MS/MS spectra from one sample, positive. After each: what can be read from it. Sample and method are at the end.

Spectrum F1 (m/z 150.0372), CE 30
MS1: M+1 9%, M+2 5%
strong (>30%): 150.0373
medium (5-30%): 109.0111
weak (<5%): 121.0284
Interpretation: Composition C8H8NS+; not identified further. Retention 13.7 min.
Peaks:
- 109.0111: C6H5S+ (loss of C2H3N)
- 150.0373: precursor

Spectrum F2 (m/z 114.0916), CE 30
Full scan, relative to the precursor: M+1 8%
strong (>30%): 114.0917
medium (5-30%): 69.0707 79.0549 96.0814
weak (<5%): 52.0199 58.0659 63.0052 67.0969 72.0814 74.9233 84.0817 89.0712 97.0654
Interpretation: Composition C6H12NO+; not identified further. Retention 13.7 min.
Peaks:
- 58.0659: C3H8N+ (loss of C3H4O)
- 69.0707: C5H9+ (loss of CH3NO)
- 72.0814: C4H10N+ (loss of C2H2O)
- 79.0549: C6H7+ (loss of H2O + NH3)
- 84.0817: C5H10N+ (loss of CH2O)
- 96.0814: C6H10N+ (loss of H2O)
- 97.0654: C6H9O+ (loss of NH3)
- 114.0917: precursor

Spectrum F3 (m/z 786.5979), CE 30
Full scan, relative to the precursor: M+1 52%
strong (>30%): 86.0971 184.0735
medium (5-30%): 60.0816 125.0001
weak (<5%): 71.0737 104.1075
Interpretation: Level 3: PC 36:2 | C44H84NO8P | [M+H]+. Only the total of carbons and double bonds is known. Retention 13.6 min.
Peaks:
- 60.0816: C3H10N+
- 86.0971: C5H12N+
- 125.0001: C2H6O4P+
- 184.0735: C5H15NO4P+

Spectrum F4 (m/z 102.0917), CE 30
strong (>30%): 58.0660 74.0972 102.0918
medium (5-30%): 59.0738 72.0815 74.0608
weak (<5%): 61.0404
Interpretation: Composition C5H12NO+; not identified further. Retention 13.7 min.
Peaks:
- 58.0660: C3H8N+ (loss of C2H4O)
- 72.0815: C4H10N+ (loss of CH2O)
- 74.0608: C3H8NO+ (loss of C2H4)
- 74.0972: C4H12N+ (loss of CO)
- 102.0918: precursor

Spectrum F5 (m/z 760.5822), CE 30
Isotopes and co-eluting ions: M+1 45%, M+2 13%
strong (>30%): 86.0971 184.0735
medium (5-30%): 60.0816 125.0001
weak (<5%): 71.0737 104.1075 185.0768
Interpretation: phosphatidylcholine; PC 34:1; C42H82NO8P; [M+H]+. Only the total of carbons and double bonds is known. Retention 13.8 min.
Peaks:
- 60.0816: C3H10N+
- 86.0971: C5H12N+
- 125.0001: C2H6O4P+
- 184.0735: C5H15NO4P+

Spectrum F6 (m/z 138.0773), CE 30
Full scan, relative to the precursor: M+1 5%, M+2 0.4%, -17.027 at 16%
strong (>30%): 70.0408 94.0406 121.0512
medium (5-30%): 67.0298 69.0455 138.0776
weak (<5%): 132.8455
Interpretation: Likely formula C5H7N5 ([M+H]+, ion C5H8N5+). Retention 13.7 min.
Peaks:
- 67.0298: C3H3N2+ (loss of C2H5N3)
- 69.0455: C3H5N2+ (loss of C2H3N3)
- 94.0406: C4H4N3+ (loss of CH4N2)
- 121.0512: C5H5N4+ (loss of NH3)
- 138.0776: precursor

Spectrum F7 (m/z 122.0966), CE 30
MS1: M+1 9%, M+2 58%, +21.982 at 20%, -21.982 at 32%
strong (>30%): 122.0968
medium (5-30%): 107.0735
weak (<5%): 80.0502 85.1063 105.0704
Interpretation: Likely formula C8H11N ([M+H]+, ion C8H12N+). Retention 13.5 min.
Candidates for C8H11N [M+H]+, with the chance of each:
- 3,4-Dimethylaniline, Cc1ccc(N)cc1C (0.30)
- 3,5-Xylidine, Cc1cc(C)cc(N)c1 (0.11)
- 2,4-Dimethylaniline, Cc1ccc(N)c(C)c1 (0.07)
- 2,5-Xylidine, Cc1ccc(C)c(N)c1 (0.06)
- other (0.46)
Peaks:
- 80.0502: C5H6N+ (loss of C3H6)
- 105.0704: C8H9+ (loss of NH3)
- 107.0735: C7H9N+•
- 122.0968: precursor

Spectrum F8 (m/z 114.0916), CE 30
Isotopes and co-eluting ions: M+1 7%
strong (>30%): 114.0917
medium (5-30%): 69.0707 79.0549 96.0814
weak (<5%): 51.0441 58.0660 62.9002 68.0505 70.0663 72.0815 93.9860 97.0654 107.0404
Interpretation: Composition C6H12NO+; not identified further. Retention 13.5 min.
Peaks:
- 58.0660: C3H8N+ (loss of C3H4O)
- 68.0505: C4H6N+ (loss of C2H6O)
- 69.0707: C5H9+ (loss of CH3NO)
- 70.0663: C4H8N+ (loss of C2H4O)
- 72.0815: C4H10N+ (loss of C2H2O)
- 79.0549: C6H7+ (loss of H2O + NH3)
- 96.0814: C6H10N+ (loss of H2O)
- 97.0654: C6H9O+ (loss of NH3)
- 114.0917: precursor

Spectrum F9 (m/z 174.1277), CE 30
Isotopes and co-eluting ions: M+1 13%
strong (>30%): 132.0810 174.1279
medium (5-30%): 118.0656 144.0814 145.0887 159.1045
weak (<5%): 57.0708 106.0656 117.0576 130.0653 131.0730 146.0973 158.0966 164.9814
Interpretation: C12H15N, seen as [M+H]+. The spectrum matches 2,2,4-Trimethyl-1,2-dihydroquinoline, CC1=CC(C)(C)Nc2ccccc21 (MSI level 2). Regioisomers cannot be ruled out by MS2. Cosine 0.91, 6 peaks. Retention 13.7 min.
Peaks:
- 118.0656: C8H8N+ (loss of C4H8)
- 132.0810: C9H10N+ (loss of C3H6)
- 144.0814: C10H10N+ (loss of C2H6)
- 145.0887: C10H11N+•
- 158.0966: C11H12N+ (loss of CH4)
- 159.1045: C11H13N+•
- 174.1279: precursor

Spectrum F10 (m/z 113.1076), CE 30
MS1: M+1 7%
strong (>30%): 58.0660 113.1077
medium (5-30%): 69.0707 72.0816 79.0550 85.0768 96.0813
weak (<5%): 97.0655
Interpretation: Likely formula C6H12N2 ([M+H]+, ion C6H13N2+). Retention 13.7 min.
Peaks:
- 58.0660: C3H8N+ (loss of C3H5N)
- 69.0707: C5H9+ (loss of CH4N2)
- 72.0816: C4H10N+ (loss of C2H3N)
- 85.0768: C4H9N2+ (loss of C2H4)
- 96.0813: C6H10N+ (loss of NH3)
- 113.1077: precursor

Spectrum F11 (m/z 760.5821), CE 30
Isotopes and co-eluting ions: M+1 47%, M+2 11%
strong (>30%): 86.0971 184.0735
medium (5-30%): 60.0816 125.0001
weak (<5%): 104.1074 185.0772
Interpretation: Level 3: PC 34:1 | C42H82NO8P | [M+H]+. Sum composition; the individual chains are not resolved. Retention 13.6 min.
Peaks:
- 60.0816: C3H10N+
- 86.0971: C5H12N+
- 125.0001: C2H6O4P+
- 184.0735: C5H15NO4P+

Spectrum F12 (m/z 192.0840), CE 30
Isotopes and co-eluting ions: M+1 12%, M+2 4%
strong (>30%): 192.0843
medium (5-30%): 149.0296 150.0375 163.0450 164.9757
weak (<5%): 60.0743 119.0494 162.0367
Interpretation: Composition C11H14NS+; not identified further. Retention 13.7 min.
Peaks:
- 149.0296: C8H7NS+•
- 150.0375: C8H8NS+ (loss of C3H6)
- 163.0450: C9H9NS+•
- 192.0843: precursor

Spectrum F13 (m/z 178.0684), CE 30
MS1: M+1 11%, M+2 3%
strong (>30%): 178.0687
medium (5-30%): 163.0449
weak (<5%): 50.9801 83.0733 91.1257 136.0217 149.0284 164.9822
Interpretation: Likely formula C10H11NS ([M+H]+, ion C10H12NS+). Retention 13.7 min.
Candidates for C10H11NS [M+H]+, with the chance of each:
- 2-propan-2-yl-1,3-benzothiazole, CC(C)c1nc2ccccc2s1 (0.07)
- 2-propan-2-ylthieno[2,3-b]pyridine, CC(C)c1cc2cccnc2s1 (0.04)
- other (0.89)
Peaks:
- 136.0217: C7H6NS+ (loss of C3H6)
- 163.0449: C9H9NS+•
- 178.0687: precursor

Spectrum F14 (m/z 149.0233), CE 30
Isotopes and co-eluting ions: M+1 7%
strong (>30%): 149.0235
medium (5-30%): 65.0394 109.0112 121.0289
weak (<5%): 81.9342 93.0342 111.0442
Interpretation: Composition C8H5O3+; not identified further. Retention 13.6 min.
Peaks:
- 65.0394: C5H5+ (loss of C3O3)
- 93.0342: C6H5O+ (loss of C2O2)
- 121.0289: C7H5O2+ (loss of CO)
- 149.0235: precursor

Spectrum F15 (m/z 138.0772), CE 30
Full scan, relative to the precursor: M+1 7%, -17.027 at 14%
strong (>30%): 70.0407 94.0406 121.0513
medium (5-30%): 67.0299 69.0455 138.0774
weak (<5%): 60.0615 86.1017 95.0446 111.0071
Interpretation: Likely formula C5H7N5 ([M+H]+, ion C5H8N5+). Retention 13.8 min.
Peaks:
- 67.0299: C3H3N2+ (loss of C2H5N3)
- 69.0455: C3H5N2+ (loss of C2H3N3)
- 94.0406: C4H4N3+ (loss of CH4N2)
- 121.0513: C5H5N4+ (loss of NH3)
- 138.0774: precursor

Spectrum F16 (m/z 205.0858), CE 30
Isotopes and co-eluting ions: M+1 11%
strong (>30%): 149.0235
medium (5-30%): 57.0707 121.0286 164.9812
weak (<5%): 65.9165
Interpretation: Composition C12H13O3+; not identified further. Retention 13.6 min.
Candidates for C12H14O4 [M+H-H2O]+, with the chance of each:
- Diethyl phthalate, CCOC(=O)c1ccccc1C(=O)OCC (0.27)
- Monobutyl phthalate, CCCCOC(=O)c1ccccc1C(=O)O (0.03)
- other (0.70)
Peaks:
- 57.0707: C4H9+
- 121.0286: C7H5O2+ (loss of C5H8O)
- 149.0235: C8H5O3+ (loss of C4H8)

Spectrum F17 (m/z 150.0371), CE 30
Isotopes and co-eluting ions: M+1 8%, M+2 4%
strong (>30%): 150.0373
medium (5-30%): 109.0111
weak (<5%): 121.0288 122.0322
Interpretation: Composition C8H8NS+; not identified further. Class: Benzothiazoles. Retention 13.6 min.
Peaks:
- 109.0111: C6H5S+ (loss of C2H3N)
- 150.0373: precursor

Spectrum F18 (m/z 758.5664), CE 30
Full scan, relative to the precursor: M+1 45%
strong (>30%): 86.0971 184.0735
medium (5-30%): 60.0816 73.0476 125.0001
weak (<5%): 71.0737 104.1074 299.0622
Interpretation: Fragments are those of a phosphatidylcholine. Mass fits PC 34:2, C42H80NO8P, as [M+H]+. Sum composition; the individual chains are not resolved. Retention 13.6 min.
Peaks:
- 60.0816: C3H10N+
- 86.0971: C5H12N+
- 125.0001: C2H6O4P+
- 184.0735: C5H15NO4P+

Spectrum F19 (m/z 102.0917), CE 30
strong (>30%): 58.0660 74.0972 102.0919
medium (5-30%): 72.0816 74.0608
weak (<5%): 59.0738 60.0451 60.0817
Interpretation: Composition C5H12NO+; not identified further. Retention 13.6 min.
Peaks:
- 58.0660: C3H8N+ (loss of C2H4O)
- 72.0816: C4H10N+ (loss of CH2O)
- 74.0608: C3H8NO+ (loss of C2H4)
- 74.0972: C4H12N+ (loss of CO)
- 102.0919: precursor

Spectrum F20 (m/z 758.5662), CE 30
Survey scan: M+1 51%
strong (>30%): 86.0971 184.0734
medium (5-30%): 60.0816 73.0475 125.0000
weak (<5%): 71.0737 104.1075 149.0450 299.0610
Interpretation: PC 34:2, C42H80NO8P, [M+H]+; phosphatidylcholine by its class-specific fragments. Retention 13.8 min.
Peaks:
- 60.0816: C3H10N+
- 86.0971: C5H12N+
- 125.0000: C2H6O4P+
- 184.0734: C5H15NO4P+

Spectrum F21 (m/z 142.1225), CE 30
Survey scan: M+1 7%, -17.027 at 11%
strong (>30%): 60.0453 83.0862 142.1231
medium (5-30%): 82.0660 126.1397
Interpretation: Composition C8H16NO+; not identified further. Retention 13.7 min.
Candidates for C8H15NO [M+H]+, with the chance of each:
- N-Cyclohexylacetamide, CC(=O)NC1CCCCC1 (0.23)
- N-cyclohexylethanimine oxide, CC=[N+]([O-])C1CCCCC1 (0.06)
- other (0.71)
Peaks:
- 60.0453: C2H6NO+ (loss of C6H10)
- 82.0660: C5H8N+ (loss of C3H8O)
- 83.0862: C6H11+ (loss of C2H5NO)
- 142.1231: precursor

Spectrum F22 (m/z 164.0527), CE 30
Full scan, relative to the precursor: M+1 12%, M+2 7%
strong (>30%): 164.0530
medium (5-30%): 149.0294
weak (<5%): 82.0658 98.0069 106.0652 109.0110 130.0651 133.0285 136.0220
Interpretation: Likely formula C9H9NS ([M+H]+, ion C9H10NS+). Retention 13.6 min.
Candidates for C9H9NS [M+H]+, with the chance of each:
- 2-ethyl-1,3-benzothiazole, CCc1nc2ccccc2s1 (0.21)
- other (0.79)
Peaks:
- 82.0658: C5H8N+ (loss of C4H2S)
- 98.0069: C4H4NS+ (loss of C5H6)
- 106.0652: C7H8N+ (loss of C2H2S)
- 109.0110: C6H5S+ (loss of C3H5N)
- 130.0651: C9H8N+ (loss of H2S)
- 136.0220: C7H6NS+ (loss of C2H4)
- 149.0294: C8H7NS+•
- 164.0530: precursor

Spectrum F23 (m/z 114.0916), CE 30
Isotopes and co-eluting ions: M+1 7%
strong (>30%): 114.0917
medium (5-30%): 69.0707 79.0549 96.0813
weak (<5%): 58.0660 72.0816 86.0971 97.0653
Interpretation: Composition C6H12NO+; not identified further. Retention 13.6 min.
Peaks:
- 58.0660: C3H8N+ (loss of C3H4O)
- 69.0707: C5H9+ (loss of CH3NO)
- 72.0816: C4H10N+ (loss of C2H2O)
- 79.0549: C6H7+ (loss of H2O + NH3)
- 86.0971: C5H12N+ (loss of CO)
- 96.0813: C6H10N+ (loss of H2O)
- 97.0653: C6H9O+ (loss of NH3)
- 114.0917: precursor

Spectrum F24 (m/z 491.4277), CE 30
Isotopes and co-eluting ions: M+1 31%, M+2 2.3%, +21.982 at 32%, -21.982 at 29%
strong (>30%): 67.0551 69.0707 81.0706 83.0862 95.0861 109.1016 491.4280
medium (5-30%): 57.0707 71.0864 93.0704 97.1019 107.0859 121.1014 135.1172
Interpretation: Level 4: C32H59OS+. Retention 13.7 min.
Peaks:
- 57.0707: C4H9+
- 67.0551: C5H7+
- 69.0707: C5H9+
- 71.0864: C5H11+
- 81.0706: C6H9+
- 83.0862: C6H11+
- 93.0704: C7H9+
- 95.0861: C7H11+
- 97.1019: C7H13+
- 107.0859: C8H11+
- 109.1016: C8H13+
- 121.1014: C9H13+
- 135.1172: C10H15+
- 491.4280: precursor

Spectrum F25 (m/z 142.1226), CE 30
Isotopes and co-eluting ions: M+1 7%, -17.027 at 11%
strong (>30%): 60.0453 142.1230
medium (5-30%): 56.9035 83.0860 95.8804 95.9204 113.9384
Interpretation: Composition C8H16NO+; not identified further. Retention 13.6 min.
Candidates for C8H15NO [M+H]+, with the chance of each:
- N-Cyclohexylacetamide, CC(=O)NC1CCCCC1 (0.43)
- N-methylcyclohexanecarboxamide, CNC(=O)C1CCCCC1 (0.03)
- other (0.54)
Peaks:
- 60.0453: C2H6NO+ (loss of C6H10)
- 83.0860: C6H11+ (loss of C2H5NO)
- 142.1230: precursor

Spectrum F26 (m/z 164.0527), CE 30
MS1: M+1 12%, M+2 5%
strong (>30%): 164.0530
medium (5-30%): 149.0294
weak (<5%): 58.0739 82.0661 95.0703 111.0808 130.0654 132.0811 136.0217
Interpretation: Likely formula C9H9NS ([M+H]+, ion C9H10NS+). Retention 13.7 min.
Candidates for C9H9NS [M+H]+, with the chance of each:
- 2-ethyl-1,3-benzothiazole, CCc1nc2ccccc2s1 (0.43)
- other (0.57)
Peaks:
- 82.0661: C5H8N+ (loss of C4H2S)
- 130.0654: C9H8N+ (loss of H2S)
- 132.0811: C9H10N+ (loss of S)
- 136.0217: C7H6NS+ (loss of C2H4)
- 149.0294: C8H7NS+•
- 164.0530: precursor

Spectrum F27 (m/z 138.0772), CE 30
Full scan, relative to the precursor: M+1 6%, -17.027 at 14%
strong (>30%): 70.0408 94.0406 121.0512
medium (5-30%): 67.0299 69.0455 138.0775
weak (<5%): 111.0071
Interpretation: Likely formula C5H7N5 ([M+H]+, ion C5H8N5+). Retention 13.6 min.
Peaks:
- 67.0299: C3H3N2+ (loss of C2H5N3)
- 69.0455: C3H5N2+ (loss of C2H3N3)
- 94.0406: C4H4N3+ (loss of CH4N2)
- 121.0512: C5H5N4+ (loss of NH3)
- 138.0775: precursor

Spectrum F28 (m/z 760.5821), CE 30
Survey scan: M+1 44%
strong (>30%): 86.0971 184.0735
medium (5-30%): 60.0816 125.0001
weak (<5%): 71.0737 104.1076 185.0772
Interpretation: PC 34:1, C42H82NO8P, [M+H]+; phosphatidylcholine by its class-specific fragments. Sum composition; the individual chains are not resolved. Retention 13.7 min.
Peaks:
- 60.0816: C3H10N+
- 86.0971: C5H12N+
- 125.0001: C2H6O4P+
- 184.0735: C5H15NO4P+

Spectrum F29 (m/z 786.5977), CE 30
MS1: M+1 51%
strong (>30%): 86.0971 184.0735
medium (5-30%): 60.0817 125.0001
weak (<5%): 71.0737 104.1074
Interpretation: Level 3: PC 36:2 | C44H84NO8P | [M+H]+. Sum composition; the individual chains are not resolved. Retention 13.7 min.
Peaks:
- 60.0817: C3H10N+
- 86.0971: C5H12N+
- 125.0001: C2H6O4P+
- 184.0735: C5H15NO4P+

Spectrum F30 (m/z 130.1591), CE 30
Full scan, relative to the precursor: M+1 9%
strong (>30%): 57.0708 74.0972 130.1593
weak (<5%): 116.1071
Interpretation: Composition C8H20N+; not identified further. Retention 13.5 min.
Peaks:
- 57.0708: C4H9+ (loss of C4H11N)
- 74.0972: C4H12N+ (loss of C4H8)
- 130.1593: precursor

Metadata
Sample origin: Homo sapiens
Instrument: Thermo Q Exactive Orbitrap
Time: 24 h
Strain: T24 bladder cancer cell line
Material: cultured cells
Treatment: normoxia (control)
Method: positive mode, reversed phase
Run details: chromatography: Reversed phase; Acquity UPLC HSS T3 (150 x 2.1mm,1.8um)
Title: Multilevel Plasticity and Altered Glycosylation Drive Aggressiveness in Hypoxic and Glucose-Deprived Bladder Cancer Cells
